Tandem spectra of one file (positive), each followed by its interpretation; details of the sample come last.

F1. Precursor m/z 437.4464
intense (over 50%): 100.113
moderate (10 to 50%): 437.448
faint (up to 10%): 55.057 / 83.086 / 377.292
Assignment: Likely formula C28H56N2O ([M+H]+, ion C28H57N2O+). (p = 0.94). Retention time: 4.6 min.
Peak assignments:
- 83.086 C6H11+
- 100.113 C6H14N+
- 437.448 C28H57N2O+ precursor

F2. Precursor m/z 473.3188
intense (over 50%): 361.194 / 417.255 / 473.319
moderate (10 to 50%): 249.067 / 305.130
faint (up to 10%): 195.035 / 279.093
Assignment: Likely formula C29H45O3P ([M+H]+, ion C29H46O3P+). (p = 0.92). Retention time: 4.7 min.
Ranked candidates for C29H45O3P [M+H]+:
- CC(C)(C)c1ccc(OP(C)(=O)Oc2ccc(C(C)(C)C)cc2C(C)(C)C)c(C(C)(C)C)c1: 25%
- bis(2,4-ditert-butylphenyl) methyl phosphite, COP(Oc1ccc(C(C)(C)C)cc1C(C)(C)C)Oc1ccc(C(C)(C)C)cc1C(C)(C)C: 14%
- Cc1cc(C(C)(C)C)c(OP(O)Oc2ccc(C(C)(C)C)cc2C(C)(C)C)c(C(C)(C)C)c1: 11%
- something else: 50%
Peak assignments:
- 249.067 C13H14O3P+
- 305.130 C17H22O3P+ (loss of C12H24)
- 361.194 C21H30O3P+ (loss of C8H16)
- 417.255 C25H38O3P+ (loss of C4H8)
- 473.319 C29H46O3P+ precursor

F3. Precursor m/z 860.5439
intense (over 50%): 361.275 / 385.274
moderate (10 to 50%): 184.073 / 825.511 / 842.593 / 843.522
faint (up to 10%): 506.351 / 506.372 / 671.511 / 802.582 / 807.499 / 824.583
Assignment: The ion is C48H79NO10P+. (p = 1.00). Retention time: 4.8 min.
Peak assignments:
- 184.073 C5H15NO4P+
- 361.275 C23H37O3+
- 807.499 C48H72O8P+ (loss of 2 H2O + NH3)
- 825.511 C48H74O9P+ (loss of H2O + NH3)
- 843.522 C48H76O10P+ (loss of NH3)

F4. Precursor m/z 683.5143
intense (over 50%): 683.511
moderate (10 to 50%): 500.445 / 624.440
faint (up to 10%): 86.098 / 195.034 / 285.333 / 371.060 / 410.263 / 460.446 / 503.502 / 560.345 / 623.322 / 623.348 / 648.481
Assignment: Likely formula C36H73N2O6P ([M+Na]+, ion C36H73N2NaO6P+). Class: Sphingolipids. (p = 0.93). Retention time: 4.9 min.
Peak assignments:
- 86.098 C5H12N+
- 624.440 C33H64NNaO6P+ (loss of C3H9N)
- 683.511 C36H73N2NaO6P+ precursor

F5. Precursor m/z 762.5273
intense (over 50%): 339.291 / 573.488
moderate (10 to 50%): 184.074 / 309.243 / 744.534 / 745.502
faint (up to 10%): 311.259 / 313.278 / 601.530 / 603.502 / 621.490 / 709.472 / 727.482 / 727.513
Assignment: Lipid: PG 34:3 (C40H73O10P, [M+NH4]+). Retention time: 4.9 min.
Peak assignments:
- 309.243 C19H33O3+
- 311.259 C19H35O3+
- 339.291 C21H39O3+
- 573.488 C37H65O4+ (loss of C3H12NO6P)
- 603.502 C38H67O5+ (loss of C2H10NO5P)
- 745.502 C40H74O10P+ (loss of NH3)

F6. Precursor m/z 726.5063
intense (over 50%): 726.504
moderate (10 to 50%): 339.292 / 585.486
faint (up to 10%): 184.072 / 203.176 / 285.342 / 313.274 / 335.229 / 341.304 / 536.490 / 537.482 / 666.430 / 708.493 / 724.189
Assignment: The ion is C40H73NO8P+. (p = 0.90). Retention time: 4.9 min.
Peak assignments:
- 313.274 C19H37O3+
- 339.292 C21H39O3+
- 341.304 C21H41O3+
- 585.486 C38H65O4+ (loss of C2H8NO4P)
- 708.493 C40H71NO7P+ (loss of H2O)
- 726.504 C40H73NO8P+ precursor

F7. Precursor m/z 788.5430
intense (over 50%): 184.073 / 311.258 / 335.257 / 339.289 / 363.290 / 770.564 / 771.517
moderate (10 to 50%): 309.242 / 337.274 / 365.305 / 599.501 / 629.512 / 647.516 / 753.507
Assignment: The ion is C42H79NO10P+. Class: Glycerophospholipids. (p = 0.97). Retention time: 5.0 min.
Peak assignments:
- 184.073 C5H15NO4P+
- 309.242 C19H33O3+
- 311.258 C19H35O3+
- 335.257 C21H35O3+
- 337.274 C21H37O3+
- 339.289 C21H39O3+
- 363.290 C23H39O3+
- 365.305 C23H41O3+
- 753.507 C42H74O9P+ (loss of H2O + NH3)
- 771.517 C42H76O10P+ (loss of NH3)

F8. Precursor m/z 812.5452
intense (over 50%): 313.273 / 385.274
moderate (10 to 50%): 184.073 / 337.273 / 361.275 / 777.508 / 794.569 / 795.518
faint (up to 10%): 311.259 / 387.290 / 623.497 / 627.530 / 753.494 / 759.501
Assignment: The ion is C44H79NO10P+. Class: Glycerophospholipids. (p = 0.99). Retention time: 5.0 min.
Peak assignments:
- 184.073 C5H15NO4P+
- 311.259 C19H35O3+
- 313.273 C19H37O3+
- 337.273 C21H37O3+
- 361.275 C23H37O3+
- 387.290 C25H39O3+
- 759.501 C44H72O8P+ (loss of 2 H2O + NH3)
- 777.508 C44H74O9P+ (loss of H2O + NH3)
- 795.518 C44H76O10P+ (loss of NH3)

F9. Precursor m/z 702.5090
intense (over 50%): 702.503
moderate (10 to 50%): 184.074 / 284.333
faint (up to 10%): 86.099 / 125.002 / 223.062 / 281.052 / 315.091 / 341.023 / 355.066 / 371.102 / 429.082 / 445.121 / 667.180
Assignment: PC 30:2, C38H72NO8P, [M+H]+; phosphatidylcholine by its class-specific fragments. Retention time: 5.0 min.
Peak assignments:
- 184.074 C5H15NO4P+
- 284.333 C19H42N+
- 702.503 C38H73NO8P+ precursor

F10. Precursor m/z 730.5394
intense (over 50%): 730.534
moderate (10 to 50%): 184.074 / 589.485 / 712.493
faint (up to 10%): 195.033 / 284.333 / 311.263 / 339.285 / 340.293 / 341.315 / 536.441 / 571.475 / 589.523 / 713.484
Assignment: The ion is C40H77NO8P+. Class: Glycerophospholipids. (p = 0.92). Retention time: 5.0 min.
Peak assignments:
- 184.074 C5H15NO4P+
- 284.333 C19H42N+
- 536.441 C29H63NO5P+ (loss of C11H14O3)
- 571.475 C37H63O4+ (loss of C3H14NO4P)
- 589.485 C37H65O5+ (loss of C3H12NO3P)
- 589.523 C38H69O4+ (loss of C2H8NO4P)
- 730.534 C40H77NO8P+ precursor

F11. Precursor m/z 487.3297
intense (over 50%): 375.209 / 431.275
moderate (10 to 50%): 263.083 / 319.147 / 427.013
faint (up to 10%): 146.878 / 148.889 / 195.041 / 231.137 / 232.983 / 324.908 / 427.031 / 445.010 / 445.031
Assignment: Likely formula C30H47O3P ([M+H]+, ion C30H48O3P+). Class: Benzene and substituted derivatives. (p = 0.95). Retention time: 5.1 min.
Ranked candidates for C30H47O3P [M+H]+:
- CCP(=O)(Oc1ccc(C(C)(C)C)cc1C(C)(C)C)Oc1ccc(C(C)(C)C)cc1C(C)(C)C (in silico): 8%
- bis(2,4-ditert-butyl-6-methylphenyl) hydrogen phosphite, Cc1cc(C(C)(C)C)cc(C(C)(C)C)c1OP(O)Oc1c(C)cc(C(C)(C)C)cc1C(C)(C)C: 6%
- bis(2,4-ditert-butylphenyl) ethyl phosphite, CCOP(Oc1ccc(C(C)(C)C)cc1C(C)(C)C)Oc1ccc(C(C)(C)C)cc1C(C)(C)C: 4%
- bis(2,6-ditert-butyl-4-methylphenyl) hydrogen phosphite, Cc1cc(C(C)(C)C)c(OP(O)Oc2c(C(C)(C)C)cc(C)cc2C(C)(C)C)c(C(C)(C)C)c1: 4%
- something else: 78%
Peak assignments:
- 263.083 C14H16O3P+
- 319.147 C18H24O3P+ (loss of C12H24)
- 375.209 C22H32O3P+ (loss of C8H16)
- 431.275 C26H40O3P+ (loss of C4H8)

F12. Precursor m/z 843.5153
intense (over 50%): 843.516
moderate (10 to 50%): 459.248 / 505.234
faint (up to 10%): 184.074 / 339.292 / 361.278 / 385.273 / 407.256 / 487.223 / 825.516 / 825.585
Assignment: Likely formula C46H77O10P ([M+Na]+, ion C46H77NaO10P+). Class: Glycerophospholipids. (p = 0.98). Retention time: 5.1 min.
Peak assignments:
- 339.292 C21H39O3+
- 843.516 C46H77NaO10P+ precursor

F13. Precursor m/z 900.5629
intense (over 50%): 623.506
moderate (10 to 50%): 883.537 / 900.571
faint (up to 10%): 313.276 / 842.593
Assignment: Likely formula C47H79O13P ([M+NH4]+, ion C47H83NO13P+). Class: Glycerophospholipids. (p = 0.98). Retention time: 5.2 min.
Peak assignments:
- 883.537 C47H80O13P+ (loss of NH3)
- 900.571 C47H83NO13P+ precursor

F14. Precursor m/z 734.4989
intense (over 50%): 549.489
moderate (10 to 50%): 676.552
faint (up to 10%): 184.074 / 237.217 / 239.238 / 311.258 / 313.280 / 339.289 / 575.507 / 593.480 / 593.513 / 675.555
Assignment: Fragments are those of a phosphatidylserine. Mass fits PS 32:1, C38H72NO10P, as [M+H]+. Retention time: 5.2 min.
Peak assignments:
- 549.489 C35H65O4+ (loss of C3H8NO6P)
- 575.507 C37H67O4+ (loss of CH6NO6P)
- 593.513 C37H69O5+ (loss of CH4NO5P)

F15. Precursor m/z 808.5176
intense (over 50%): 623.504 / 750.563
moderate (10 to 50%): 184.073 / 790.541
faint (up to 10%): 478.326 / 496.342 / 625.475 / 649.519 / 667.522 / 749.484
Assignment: Level 3: PS 38:6 | C44H74NO10P | [M+H]+. Sum composition; the individual chains are not resolved. Retention time: 5.2 min.
Peak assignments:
- 649.519 C43H69O4+ (loss of CH6NO6P)

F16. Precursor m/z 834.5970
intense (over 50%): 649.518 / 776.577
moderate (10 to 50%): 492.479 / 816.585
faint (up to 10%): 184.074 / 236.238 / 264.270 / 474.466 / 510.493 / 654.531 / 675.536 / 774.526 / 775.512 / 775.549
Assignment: Likely formula C44H83NO13 ([M+H]+, ion C44H84NO13+). Class: Sphingolipids. (p = 0.97). Retention time: 5.3 min.
Peak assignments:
- 236.238 C16H30N+
- 474.466 C32H60NO+
- 492.479 C32H62NO2+
- 510.493 C32H64NO3+
- 816.585 C44H82NO12+ (loss of H2O)

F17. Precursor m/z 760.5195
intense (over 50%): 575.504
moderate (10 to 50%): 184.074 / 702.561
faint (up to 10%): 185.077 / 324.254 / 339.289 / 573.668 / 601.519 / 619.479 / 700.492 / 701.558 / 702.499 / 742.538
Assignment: [M+H]+ of PS 34:2, C40H74NO10P. (p = 0.97). Retention time: 5.4 min.
Peak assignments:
- 184.074 C5H15NO4P+
- 575.504 C37H67O4+ (loss of C3H8NO6P)
- 601.519 C39H69O4+ (loss of CH6NO6P)
- 700.492 C38H71NO8P+ (loss of C2H4O2)

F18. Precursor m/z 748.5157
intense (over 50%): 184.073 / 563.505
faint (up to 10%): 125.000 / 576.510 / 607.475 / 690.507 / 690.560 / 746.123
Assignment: PS 33:1, C39H74NO10P, [M+H]+; phosphatidylserine by its class-specific fragments. Retention time: 5.5 min.
Peak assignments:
- 563.505 C36H67O4+ (loss of C3H8NO6P)
- 576.510 C33H71NO4P+ (loss of C6H4O6)
- 690.507 C37H73NO8P+ (loss of C2H2O2)

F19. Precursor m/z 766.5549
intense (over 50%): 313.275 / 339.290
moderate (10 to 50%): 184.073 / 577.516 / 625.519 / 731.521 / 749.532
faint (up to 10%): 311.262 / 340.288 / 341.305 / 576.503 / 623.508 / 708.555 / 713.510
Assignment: The ion is C40H81NO10P+. (p = 0.90). Retention time: 5.5 min.
Peak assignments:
- 184.073 C5H15NO4P+
- 313.275 C19H37O3+
- 339.290 C21H39O3+
- 341.305 C21H41O3+
- 625.519 C34H74O7P+ (loss of C6H7NO3)
- 713.510 C40H74O8P+ (loss of 2 H2O + NH3)
- 731.521 C40H76O9P+ (loss of H2O + NH3)
- 749.532 C40H78O10P+ (loss of NH3)

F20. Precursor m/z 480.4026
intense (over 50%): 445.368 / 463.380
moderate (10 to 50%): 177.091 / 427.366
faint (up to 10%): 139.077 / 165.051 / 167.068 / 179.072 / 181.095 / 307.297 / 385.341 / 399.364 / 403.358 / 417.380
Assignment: Likely formula C29H50O4 ([M+NH4]+, ion C29H54NO4+). (p = 0.99). Retention time: 5.6 min.
Ranked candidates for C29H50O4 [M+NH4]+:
- CC1=C(CCC(C)(O)CCCC(C)CCCC(C)CCCC(C)C)C(=O)C2(C)OC2(C)C1=O: 16%
- Alpha-Tocospiro A, CC(=O)C1(O)C(C)=C(C)C(=O)C12CCC(C)(CCCC(C)CCCC(C)CCCC(C)C)O2: 15%
- CC1=C(C)C(=O)C2(CCC(C)(O)CCCC(C)CCCC(C)CCCC(C)C)OC2(C)C1=O: 10%
- CC1=C2CCC(C)(CCCC(C)CCCC(C)CCCC(C)C)OC23OC3(C)C(C)(O)C1=O: 7%
- CC(=O)C12OC(C)(CCCC(C)CCCC(C)CCCC(C)C)CCC1(O)C(=O)C(C)=C2C: 5%
- something else: 47%
Peak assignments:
- 177.091 C11H13O2+
- 399.364 C28H47O+ (loss of CH7NO3)
- 403.358 C27H47O2+ (loss of C2H7NO2)
- 445.368 C29H49O3+ (loss of H2O + NH3)
- 463.380 C29H51O4+ (loss of NH3)

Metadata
Sample origin: Homo sapiens
Run details: method: positive mode QTOF; material: cultured liver cells; strain: HepG2
Project: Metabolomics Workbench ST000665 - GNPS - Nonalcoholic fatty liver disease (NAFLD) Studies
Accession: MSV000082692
